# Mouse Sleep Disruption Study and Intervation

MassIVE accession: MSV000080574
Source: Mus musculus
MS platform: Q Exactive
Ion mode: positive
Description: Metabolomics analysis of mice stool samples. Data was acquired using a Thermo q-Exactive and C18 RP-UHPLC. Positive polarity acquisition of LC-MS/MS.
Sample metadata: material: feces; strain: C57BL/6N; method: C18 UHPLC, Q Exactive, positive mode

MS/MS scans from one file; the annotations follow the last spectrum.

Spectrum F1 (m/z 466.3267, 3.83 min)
70.0653:3 81.0699:4(C6H9+) 83.0604:5(C4H7N2+) 83.0853:1 84.0808:2 93.0446:1 95.0603:10(C5H7N2+) 95.0855:4(C7H11+) 105.0697:2 107.0854:1 109.1011:1 110.0713:80(C5H8N3+) 111.0745:4 112.0867:8(C5H10N3+) 113.0962:1 119.0855:1 121.1008:1 133.1008:1 135.1165:1 147.1166:3 156.0768:36(C6H10N3O2+) 157.0802:3 159.1167:3 413.3074:5 420.3219:16(C24H42N3O3+) 421.3251:5 422.3363:1 466.3273:100(precursor)
Spectrum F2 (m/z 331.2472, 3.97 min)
67.0545:30(C5H7+) 69.0701:40(C5H9+) 79.0543:23(C6H7+) 81.0700:48(C6H9+) 83.0856:17(C6H11+) 93.0698:48(C7H9+) 95.0855:54(C7H11+) 97.0647:18(C6H9O+) 97.1010:25(C7H13+) 107.0854:37(C8H11+) 109.1012:34(C8H13+) 119.0854:20(C9H11+) 121.1011:66(C9H13+) 123.0803:37(C8H11O+) 125.0959:37(C8H13O+) 135.1166:58(C10H15+) 137.0957:15(C9H13O+) 139.1116:35(C9H15O+) 149.0596:48(C9H9O2+) 149.1324:15(C11H17+) 153.1273:31(C10H17O+) 203.1064:55 241.1953:17(C18H25+) 259.2050:29(C18H27O+) 277.2155:100(C18H29O2+) 278.2183:21 295.2256:72(C18H31O3+) 296.2286:18
Spectrum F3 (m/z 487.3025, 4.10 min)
81.0698:34(C6H9+) 93.0700:31(C7H9+) 95.0853:55(C7H11+) 107.0855:55(C8H11+) 109.1012:44(C8H13+) 119.0854:60(C9H11+) 121.1010:39(C9H13+) 133.1010:51(C10H13+) 145.1012:60(C11H13+) 147.1166:34(C11H15+) 157.1012:42(C12H13+) 159.1170:81(C12H15+) 161.1324:96(C12H17+) 171.1173:43(C13H15+) 173.1324:78(C13H17+) 175.1484:31(C13H19+) 185.1322:51(C14H17+) 187.1481:100(C14H19+) 189.1637:29(C14H21+) 199.1478:72(C15H19+) 201.1639:37(C15H21+) 231.1378:28(C15H19O2+) 233.1533:45 245.1528:56 405.2771:32(C28H37O2+) 423.2882:37(C28H39O3+) 425.3029:26(C28H41O3+) 469.2931:46(C29H41O5+)
Spectrum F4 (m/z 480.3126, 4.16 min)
75.0265:100(C3H7S+) 92.0527:30(C3H10NS+) 95.0855:15(C7H11+) 107.0853:9(C8H11+) 109.1010:11(C8H13+) 121.1008:9(C9H13+) 133.1009:12(C10H13+) 135.0800:10(C9H11O+) 145.1011:10(C11H13+) 147.1163:9(C11H15+) 175.1121:28(C12H15O+) 209.1321:10(C16H17+) 227.1432:11(C16H19O+) 251.1784:11(C19H23+) 269.1901:19(C19H25O+) 270.1910:9 287.1998:19(C19H27O2+) 305.2106:20(C19H29O3+) 317.2257:21(C24H29+) 331.0806:38 335.2359:32(C24H31O+) 336.2401:10 353.2469:17(C24H33O2+) 426.2817:13(C27H40NOS+) 444.2932:22(C27H42NO2S+) 445.2930:10 462.3039:29(C27H44NO3S+) 463.3059:10
Spectrum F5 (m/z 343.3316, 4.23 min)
55.0548:1 57.0703:1 72.0810:19(C4H10N+) 81.0699:4 83.0855:3 93.0697:3 95.0491:1 95.0857:5(C7H11+) 105.0336:5 105.0696:1 107.0853:3 109.0646:4 109.1010:5(C8H13+) 121.1010:4(C9H13+) 133.1009:1 135.1167:3 147.1168:3 149.1324:1 161.1320:1 163.0753:9 183.1737:1 240.2320:100(C15H30NO+) 241.2355:19 308.2939:34(C20H38NO+) 309.2972:8 325.3208:32(C20H41N2O+) 326.3292:7 343.3319:17(precursor)
Spectrum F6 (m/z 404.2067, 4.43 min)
57.0339:2 59.0609:2 61.0288:1 67.0546:1 69.0338:12(C4H5O+) 81.0334:1 81.0699:2 83.0494:3 85.0285:3 91.0389:1 93.0699:7(C7H9+) 95.0855:2 105.0699:100(C8H9+) 106.0731:8 109.1012:2 111.0440:4 114.0915:2 119.0493:3 119.0853:2 121.0647:44(C8H9O+) 121.1012:2 122.0678:4 129.0545:6(C6H9O3+) 131.1178:1 147.0651:6(C6H11O4+) 228.0482:2 267.1224:2 387.1812:2
Spectrum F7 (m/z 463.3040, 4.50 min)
81.0699:7(C6H9+) 93.0699:3 95.0855:7(C7H11+) 99.0440:14(C5H7O2+) 107.0855:6(C8H11+) 109.1010:7(C8H13+) 120.0803:3 121.1010:6(C9H13+) 123.1166:3 127.0389:6(C6H7O3+) 131.0854:3 133.1009:3 143.0860:3 145.1008:3 147.1162:12(C11H15+) 159.1169:10(C12H15+) 161.1324:3 171.1168:5(C13H15+) 173.1324:3 175.1116:6(C12H15O+) 253.1949:41(C19H25+) 254.1982:8 270.1930:7 271.2052:100(C19H27O+) 272.2089:16 289.2157:73(C19H29O2+) 290.2189:18 463.3005:15(precursor)
Spectrum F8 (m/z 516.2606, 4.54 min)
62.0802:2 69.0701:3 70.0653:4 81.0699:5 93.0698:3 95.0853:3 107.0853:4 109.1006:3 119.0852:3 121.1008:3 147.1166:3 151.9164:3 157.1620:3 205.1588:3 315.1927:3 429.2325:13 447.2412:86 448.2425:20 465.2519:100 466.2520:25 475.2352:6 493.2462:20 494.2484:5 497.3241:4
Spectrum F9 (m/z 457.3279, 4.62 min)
81.0700:25(C6H9+) 93.0698:19(C7H9+) 95.0854:57(C7H11+) 97.0648:15(C6H9O+) 105.0698:17(C8H9+) 107.0854:34(C8H11+) 109.1011:44(C8H13+) 111.0803:54 119.0855:30(C9H11+) 121.1011:35(C9H13+) 123.0803:100(C8H11O+) 123.1166:19(C9H15+) 133.1011:29(C10H13+) 135.1166:28(C10H15+) 145.1009:22(C11H13+) 147.1167:25(C11H15+) 149.0961:14(C10H13O+) 149.1324:27(C11H17+) 159.1167:25(C12H15+) 161.1325:32(C12H17+) 163.1481:20(C12H19+) 173.1324:25(C13H17+) 175.1480:20(C13H19+) 187.1479:19(C14H19+) 189.1637:16(C14H21+) 191.1427:15(C13H19O+) 199.1480:15(C15H19+) 457.3230:15
Spectrum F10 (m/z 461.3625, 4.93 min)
81.0699:53(C6H9+) 93.0698:31(C7H9+) 95.0854:90(C7H11+) 97.0647:68(C6H9O+) 105.0698:31(C8H9+) 107.0854:63(C8H11+) 109.1011:63(C8H13+) 119.0854:59(C9H11+) 121.1010:77(C9H13+) 133.1010:62(C10H13+) 135.1166:45(C10H15+) 145.1010:38(C11H13+) 147.1167:56(C11H15+) 149.1324:44(C11H17+) 159.1167:67(C12H15+) 161.1324:67(C12H17+) 173.1323:62(C13H17+) 175.1481:69(C13H19+) 177.1636:100(C13H21+) 187.1479:45(C14H19+) 189.1636:80(C14H21+) 193.1585:42(C13H21O+) 201.1634:46(C15H21+) 203.1793:35(C15H23+) 367.2992:83(C26H39O+) 407.3305:46(C29H43O+) 425.3412:54(C29H45O2+) 443.3513:44(C29H47O3+)
Spectrum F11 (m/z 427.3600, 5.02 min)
81.0700:27(C6H9+) 93.0698:14(C7H9+) 95.0855:40(C7H11+) 105.0699:15(C8H9+) 107.0855:23(C8H11+) 109.1012:30(C8H13+) 119.0855:28(C9H11+) 121.1011:25(C9H13+) 123.1166:14(C9H15+) 133.1010:20(C10H13+) 135.1166:17(C10H15+) 145.1008:13(C11H13+) 147.1167:18(C11H15+) 149.0961:100(C10H13O+) 149.1324:15(C11H17+) 159.1170:19(C12H15+) 161.1325:26(C12H17+) 173.1323:12(C13H17+) 175.1477:18(C13H19+) 177.1637:22(C13H21+) 187.1476:12(C14H19+) 189.1638:17(C14H21+) 201.1634:21(C15H21+) 203.1792:11(C15H23+) 215.1793:12(C16H23+) 219.1744:21(C15H23O+) 409.3521:11 427.3609:11(precursor)
Spectrum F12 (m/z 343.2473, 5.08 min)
67.0545:21(C5H7+) 69.0701:12(C5H9+) 79.0543:10(C6H7+) 81.0700:33(C6H9+) 83.0855:11(C6H11+) 93.0698:16(C7H9+) 95.0855:27(C7H11+) 97.1012:12(C7H13+) 107.0854:15(C8H11+) 109.1011:24(C8H13+) 121.1012:29(C9H13+) 123.1168:11(C9H15+) 131.0855:10(C10H11+) 133.1011:15(C10H13+) 135.1166:13(C10H15+) 139.1113:10(C9H15O+) 147.1165:13(C11H15+) 153.0911:17(C9H13O2+) 163.0753:10(C10H11O2+) 167.1066:15(C10H15O2+) 247.2048:10(C17H27O+) 257.1893:14(C18H25O+) 265.2155:11(C17H29O2+) 275.1999:51(C18H27O2+) 276.2029:12 293.2103:100(C18H29O3+) 294.2137:24 325.2361:15(C19H33O4+)
Spectrum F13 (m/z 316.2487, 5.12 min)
57.0703:10(C4H9+) 67.0545:11(C5H7+) 69.0702:15(C5H9+) 71.0859:6(C5H11+) 76.0395:100(C2H6NO2+) 81.0700:19(C6H9+) 83.0856:16(C6H11+) 93.0698:8(C7H9+) 95.0854:21(C7H11+) 97.1010:10(C7H13+) 98.9840:10 107.0854:13(C8H11+) 109.1011:18(C8H13+) 111.1166:6(C8H15+) 121.1011:16(C9H13+) 123.1166:8(C9H15+) 133.1011:7 135.1167:16(C10H15+) 149.0596:29 149.0960:8 149.1326:8(C11H17+) 187.1116:57 188.1154:12 205.1954:10(C15H25+) 207.0053:5 271.2055:11 298.2371:20(C17H32NO3+) 299.2389:6

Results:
F1 (466.3267): Composition C25H44N3O5+; not identified further.
F2 (331.2472): Best ion formula, uncertain: C18H35O5+. Confidence 0.89.
F3 (487.3025): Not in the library, but it fragments like ilexgeninA (CC1CCC2(C(=O)O)CCC3(C)C(=CCC4C5(C)CCC(O)C(C)(C(=O)O)C5CCC43C)C2C1(C)O) offset by -16.0313 = -CH4. (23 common, 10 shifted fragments) That gives C29H42O6 ([M+H]+). Treat the relationship as a lead only.
F4 (480.3126): Likely formula C27H45NO4S ([M+H]+, ion C27H46NO4S+). Likely class: Steroids and steroid derivatives.
Possible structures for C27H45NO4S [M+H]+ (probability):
  CSCCNC(=O)CCC(C)C1CCC2C3C(O)CC4CC(O)CCC4(C)C3CC(=O)C12C (in silico) (0.19)
  other (0.81)
F5 (343.3316): Likely formula C20H42N2O2 ([M+H]+, ion C20H43N2O2+). Likely class: Fatty Acyls.
Possible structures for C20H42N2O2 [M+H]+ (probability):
  CCCCCCCC(O)CCCCCCCC(=O)NCCCCN (in silico) (0.04)
  CCCCCCCCC(O)CCCCCCC(=O)NCCCCN (in silico) (0.03)
  CCCCCCCCCC(O)CCCCCC(=O)NCCCCN (in silico) (0.03)
  NCCCCNC(=O)CCCCCCCCCCCCCCCO (in silico) (0.03)
  other (0.87)
F6 (404.2067): Composition C22H30NO6+; not identified further.
F7 (463.3040): Likely formula C27H42O6 ([M+H]+, ion C27H43O6+). Likely class: Steroids and steroid derivatives.
F8 (516.2606): Unknown.
F9 (457.3279): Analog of Alisol B 23-acetate (CC(=O)OC(CC(C)C1=C2CC(O)C3C4(C)CCC(=O)C(C)(C)C4CCC3(C)C2(C)CC1)C1OC1(C)C); mass difference -58.0419, -C3H6O. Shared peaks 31, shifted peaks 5. That gives C29H44O4 ([M+H]+). The formula is firmer than the structure.
F10 (461.3625): Likely formula C29H48O4 ([M+H]+, ion C29H49O4+). Confidence 0.78.
F11 (427.3600): Composition C29H47O2+; not identified further. Likely class: Prenol lipids.
F12 (343.2473): Likely formula C19H34O5 ([M+H]+, ion C19H35O5+).
Possible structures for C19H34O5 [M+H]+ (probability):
  13-Hydroxy-9-methoxy-10-oxo-11-octadecenoic acid, CCCCCC(O)C=CC(=O)C(CCCCCCCC(=O)O)OC (0.09)
  other (0.91)
F13 (316.2487): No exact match. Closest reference: 3-hydroxyhexadecanoyl glycine, CCCCCCCCCCCCCC(O)CC(=O)NCC(=O)O ([M+H]+ 330.2639), shifted by -14.0157 (-CH2). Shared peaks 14, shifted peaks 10. Likely C17H33NO4, observed as [M+H]+. The link is tentative.
